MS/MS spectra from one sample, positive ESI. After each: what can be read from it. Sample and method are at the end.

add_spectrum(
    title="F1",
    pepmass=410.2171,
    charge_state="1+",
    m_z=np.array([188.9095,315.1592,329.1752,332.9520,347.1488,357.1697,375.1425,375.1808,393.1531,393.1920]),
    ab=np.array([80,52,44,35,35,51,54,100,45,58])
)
C21H32NO7+; most likely C21H28O7 as [M+NH4]+. No structure assigned. Confidence 0.94. It comes off at 6.4 min.
Annotated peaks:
- m/z 393.1920 C21H29O7+ loss of NH3
- m/z 375.1808 C21H27O6+ loss of H2O + NH3
- m/z 357.1697 C21H25O5+ loss of 2 H2O + NH3
- m/z 347.1488 C19H23O6+ loss of C2H9NO
- m/z 329.1752 C20H25O4+ loss of CH7NO3
- m/z 315.1592 C19H23O4+ loss of C2H9NO3

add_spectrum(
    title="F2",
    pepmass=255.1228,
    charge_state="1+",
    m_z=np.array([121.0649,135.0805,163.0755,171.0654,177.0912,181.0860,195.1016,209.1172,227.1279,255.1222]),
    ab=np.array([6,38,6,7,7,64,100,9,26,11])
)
C13H19O5+; most likely C13H18O5 as [M+H]+. No structure assigned. Confidence 0.92. It comes off at 6.5 min.
Annotated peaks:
- m/z 255.1222 C13H19O5+ (precursor)
- m/z 227.1279 C12H19O4+ loss of CO
- m/z 209.1172 C12H17O3+ loss of CH2O2
- m/z 195.1016 C11H15O3+ loss of C2H4O2
- m/z 181.0860 C10H13O3+ loss of C3H6O2
- m/z 177.0912 C11H13O2+ loss of C2H6O3
- m/z 171.0654 C8H11O4+ loss of C5H8O
- m/z 163.0755 C10H11O2+ loss of C3H8O3
- m/z 135.0805 C9H11O+
- m/z 121.0649 C8H9O+

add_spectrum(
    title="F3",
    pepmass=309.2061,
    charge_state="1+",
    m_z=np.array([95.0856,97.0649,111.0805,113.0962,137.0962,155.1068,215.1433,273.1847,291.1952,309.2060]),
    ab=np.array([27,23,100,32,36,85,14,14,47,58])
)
Composition C18H29O4+; not identified further. Confidence 0.99. It comes off at 6.4 min.
Annotated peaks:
- m/z 309.2060 C18H29O4+ (precursor)
- m/z 291.1952 C18H27O3+ loss of H2O
- m/z 273.1847 C18H25O2+ loss of 2 H2O
- m/z 215.1433 C15H19O+ loss of C3H10O3
- m/z 155.1068 C9H15O2+
- m/z 137.0962 C9H13O+
- m/z 113.0962 C7H13O+
- m/z 111.0805 C7H11O+
- m/z 97.0649 C6H9O+
- m/z 95.0856 C7H11+

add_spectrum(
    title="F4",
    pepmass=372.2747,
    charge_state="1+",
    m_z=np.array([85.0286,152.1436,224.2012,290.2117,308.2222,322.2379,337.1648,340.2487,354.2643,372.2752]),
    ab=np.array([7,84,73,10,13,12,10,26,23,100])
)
C20H38NO5+; most likely C20H37NO5 as [M+H]+. No structure assigned. Confidence 0.87. It comes off at 6.5 min.
Annotated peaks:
- m/z 372.2752 C20H38NO5+ (precursor)
- m/z 354.2643 C20H36NO4+ loss of H2O
- m/z 340.2487 C19H34NO4+ loss of CH4O
- m/z 322.2379 C19H32NO3+ loss of CH6O2
- m/z 308.2222 C18H30NO3+ loss of C2H8O2
- m/z 290.2117 C18H28NO2+ loss of C2H10O3
- m/z 224.2012 C14H26NO+
- m/z 152.1436 C10H18N+
- m/z 85.0286 C4H5O2+

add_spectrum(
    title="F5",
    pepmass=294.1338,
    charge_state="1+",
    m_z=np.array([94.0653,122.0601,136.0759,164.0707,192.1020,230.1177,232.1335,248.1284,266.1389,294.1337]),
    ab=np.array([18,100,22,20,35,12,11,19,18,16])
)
Composition C15H20NO5+; not identified further. Confidence 1.00. It comes off at 6.5 min.
Annotated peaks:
- m/z 294.1337 C15H20NO5+ (precursor)
- m/z 266.1389 C14H20NO4+ loss of CO
- m/z 248.1284 C14H18NO3+ loss of CH2O2
- m/z 232.1335 C14H18NO2+ loss of CH2O3
- m/z 230.1177 C14H16NO2+ loss of CH2O2 + H2O
- m/z 192.1020 C11H14NO2+
- m/z 164.0707 C9H10NO2+
- m/z 136.0759 C8H10NO+
- m/z 122.0601 C7H8NO+
- m/z 94.0653 C6H8N+

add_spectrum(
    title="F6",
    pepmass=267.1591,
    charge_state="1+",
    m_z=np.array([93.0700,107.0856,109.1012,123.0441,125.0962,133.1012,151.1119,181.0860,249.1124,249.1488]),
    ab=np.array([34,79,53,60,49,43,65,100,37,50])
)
Composition C15H23O4+; not identified further. Confidence 1.00. It comes off at 6.4 min.
Annotated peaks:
- m/z 249.1488 C15H21O3+ loss of H2O
- m/z 181.0860 C10H13O3+ loss of C5H10O
- m/z 151.1119 C10H15O+
- m/z 125.0962 C8H13O+
- m/z 123.0441 C7H7O2+
- m/z 109.1012 C8H13+
- m/z 107.0856 C8H11+
- m/z 93.0700 C7H9+

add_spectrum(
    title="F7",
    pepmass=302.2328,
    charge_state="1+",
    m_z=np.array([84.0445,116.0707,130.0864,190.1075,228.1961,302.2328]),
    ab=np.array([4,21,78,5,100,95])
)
Composition C16H32NO4+; not identified further. Confidence 1.00. It comes off at 6.5 min.
Annotated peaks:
- m/z 302.2328 C16H32NO4+ (precursor)
- m/z 228.1961 C13H26NO2+ loss of C3H6O2
- m/z 190.1075 C8H16NO4+
- m/z 130.0864 C6H12NO2+
- m/z 116.0707 C5H10NO2+
- m/z 84.0445 C4H6NO+

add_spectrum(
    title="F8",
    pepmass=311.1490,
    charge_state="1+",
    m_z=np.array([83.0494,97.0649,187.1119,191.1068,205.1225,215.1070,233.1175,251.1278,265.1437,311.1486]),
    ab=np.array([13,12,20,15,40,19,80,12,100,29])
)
Composition C16H23O6+; not identified further. Confidence 1.00. It comes off at 6.4 min.
Annotated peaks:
- m/z 311.1486 C16H23O6+ (precursor)
- m/z 265.1437 C15H21O4+ loss of CH2O2
- m/z 251.1278 C14H19O4+ loss of C2H4O2
- m/z 233.1175 C14H17O3+ loss of C2H6O3
- m/z 215.1070 C14H15O2+ loss of C2H8O4
- m/z 205.1225 C13H17O2+
- m/z 191.1068 C12H15O2+
- m/z 187.1119 C13H15O+
- m/z 97.0649 C6H9O+
- m/z 83.0494 C5H7O+

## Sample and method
Source given for the study: Ocean Environmental Samples
Acquired on: Q Exactive
Sample metadata: method: Q Exactive LC-MS
Title: 220420 PlumesBlooms EnvMetabOrbi
Tags: Ocean
Accession: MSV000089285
